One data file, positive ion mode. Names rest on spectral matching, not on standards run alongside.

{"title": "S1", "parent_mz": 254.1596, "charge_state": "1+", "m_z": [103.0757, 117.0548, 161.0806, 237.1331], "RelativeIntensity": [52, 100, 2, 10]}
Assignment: Composition C10H24NO6+; not identified further. It comes off at 231 s.
Peaks:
- 103.0757 C5H11O2+ loss of C5H13NO4
- 117.0548 C5H9O3+ loss of C5H15NO3
- 237.1331 C10H21O6+ loss of NH3

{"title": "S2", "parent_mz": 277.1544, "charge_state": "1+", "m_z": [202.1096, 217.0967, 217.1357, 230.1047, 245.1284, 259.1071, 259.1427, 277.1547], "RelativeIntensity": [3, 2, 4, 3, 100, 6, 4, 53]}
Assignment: Tentative composition C15H21N2O3+. It comes off at 235 s.
Peaks:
- 245.1284 C14H17N2O2+ loss of CH4O
- 277.1547 precursor
Possible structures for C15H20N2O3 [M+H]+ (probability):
- COC12ONC(c3ccccc3O)C1N1CCC2CC1: 0.18
- other: 0.82

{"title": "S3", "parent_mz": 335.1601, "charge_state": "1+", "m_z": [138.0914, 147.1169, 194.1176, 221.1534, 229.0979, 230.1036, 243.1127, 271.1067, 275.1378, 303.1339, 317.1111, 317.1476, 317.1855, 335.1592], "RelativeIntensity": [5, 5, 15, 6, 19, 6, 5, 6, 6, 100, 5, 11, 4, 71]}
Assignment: Composition C17H23N2O5+; not identified further. It comes off at 237 s.
Peaks:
- 138.0914 C8H12NO+ loss of C9H11NO4
- 147.1169 C11H15+ loss of C6H8N2O5
- 194.1176 C11H16NO2+ loss of C6H7NO3
- 221.1534 C14H21O2+ loss of C3H2N2O3
- 229.0979 C13H13N2O2+ loss of C4H10O3
- 243.1127 C14H15N2O2+ loss of C3H8O3
- 303.1339 C16H19N2O4+ loss of CH4O
- 335.1592 precursor

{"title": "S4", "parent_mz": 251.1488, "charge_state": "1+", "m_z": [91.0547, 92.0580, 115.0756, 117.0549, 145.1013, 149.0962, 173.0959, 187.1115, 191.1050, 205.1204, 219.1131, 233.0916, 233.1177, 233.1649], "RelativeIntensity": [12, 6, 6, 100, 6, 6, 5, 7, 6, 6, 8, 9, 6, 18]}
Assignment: C11H23O6+; most likely C11H22O6 as [M+H]+. No structure assigned. It comes off at 244 s.
Peaks:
- 91.0547 C7H7+ loss of C4H16O6
- 115.0756 C6H11O2+ loss of C5H12O4
- 117.0549 C5H9O3+ loss of C6H14O3
- 149.0962 C10H13O+ loss of CH10O5

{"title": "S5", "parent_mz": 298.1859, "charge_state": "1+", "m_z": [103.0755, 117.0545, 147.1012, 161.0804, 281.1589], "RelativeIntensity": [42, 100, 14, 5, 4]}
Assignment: C12H28NO7+; most likely C12H24O7 as [M+NH4]+. No structure assigned. It comes off at 249 s.
Peaks:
- 103.0755 C5H11O2+ loss of C7H17NO5
- 117.0545 C5H9O3+ loss of C7H19NO4
- 147.1012 C7H15O3+ loss of C5H13NO4
- 161.0804 C7H13O4+ loss of C5H15NO3
Possible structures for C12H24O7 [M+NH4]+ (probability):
- COCCOCCOCCOCCOCC(=O)OC: 0.43
- COCCOCCOCCOCCOC(=O)COC: 0.25
- other: 0.32

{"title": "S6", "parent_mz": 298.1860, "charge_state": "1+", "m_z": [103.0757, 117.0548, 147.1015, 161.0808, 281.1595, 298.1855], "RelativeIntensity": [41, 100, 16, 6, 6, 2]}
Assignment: C12H28NO7+; most likely C12H24O7 as [M+NH4]+. No structure assigned. It comes off at 255 s.
Peaks:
- 103.0757 C5H11O2+ loss of C7H17NO5
- 117.0548 C5H9O3+ loss of C7H19NO4
- 147.1015 C7H15O3+ loss of C5H13NO4
- 161.0808 C7H13O4+ loss of C5H15NO3
- 281.1595 C12H25O7+ loss of NH3
- 298.1855 precursor
Possible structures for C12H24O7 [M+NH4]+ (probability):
- COCCOCCOCCOCCOCC(=O)OC: 0.43
- COCCOCCOCCOCCOC(=O)COC: 0.25
- other: 0.32

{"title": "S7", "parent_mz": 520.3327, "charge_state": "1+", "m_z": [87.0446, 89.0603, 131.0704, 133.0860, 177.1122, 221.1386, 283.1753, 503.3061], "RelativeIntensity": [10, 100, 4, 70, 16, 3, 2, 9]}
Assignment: Putatively undecaethylene glycol (C22H46O12, [M+NH4]+): OCCOCCOCCOCCOCCOCCOCCOCCOCCOCCOCCO Isomers are not excluded. It comes off at 259 s.
Peaks:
- 87.0446 C4H7O2+
- 89.0603 C4H9O2+ (*CCOCCO)
- 131.0704 C6H11O3+
- 177.1122 C8H17O4+ (*CCOCCOCCOCCO)
- 221.1386 C10H21O5+ (*CCOCCOCCOCCOCCO)
- 503.3061 C22H47O12+ loss of NH3

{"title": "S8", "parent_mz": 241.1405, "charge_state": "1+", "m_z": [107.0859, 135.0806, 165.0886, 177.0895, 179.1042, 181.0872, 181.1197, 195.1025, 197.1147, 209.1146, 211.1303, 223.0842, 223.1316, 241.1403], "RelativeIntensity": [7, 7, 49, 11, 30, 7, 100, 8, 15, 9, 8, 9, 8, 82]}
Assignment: C9H17N6O2+ fits the precursor and fragments; [M+H]+ of C9H16N6O2. Structure not assigned. It comes off at 260 s.
Peaks:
- 165.0886 C6H9N6+ loss of C3H8O2
- 179.1042 C7H11N6+ loss of C2H6O2
- 181.1197 C7H13N6+ loss of C2H4O2
- 197.1147 C7H13N6O+ loss of C2H4O
- 209.1146 C8H13N6O+ loss of CH4O
- 211.1303 C8H15N6O+ loss of CH2O
- 241.1403 precursor

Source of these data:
Source given for the study: environmental samples
Instrument: Q Exactive
Preparation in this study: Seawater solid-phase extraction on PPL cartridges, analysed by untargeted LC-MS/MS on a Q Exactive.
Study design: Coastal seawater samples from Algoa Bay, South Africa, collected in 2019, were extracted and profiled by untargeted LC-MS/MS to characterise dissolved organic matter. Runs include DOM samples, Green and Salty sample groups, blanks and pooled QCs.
Extract: PPL solid-phase extraction
Material: coastal sea water DOM
Data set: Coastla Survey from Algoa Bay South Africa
Keywords: DOM, South Africa, Algoa Bay, Environmental Metabolomics, NTS
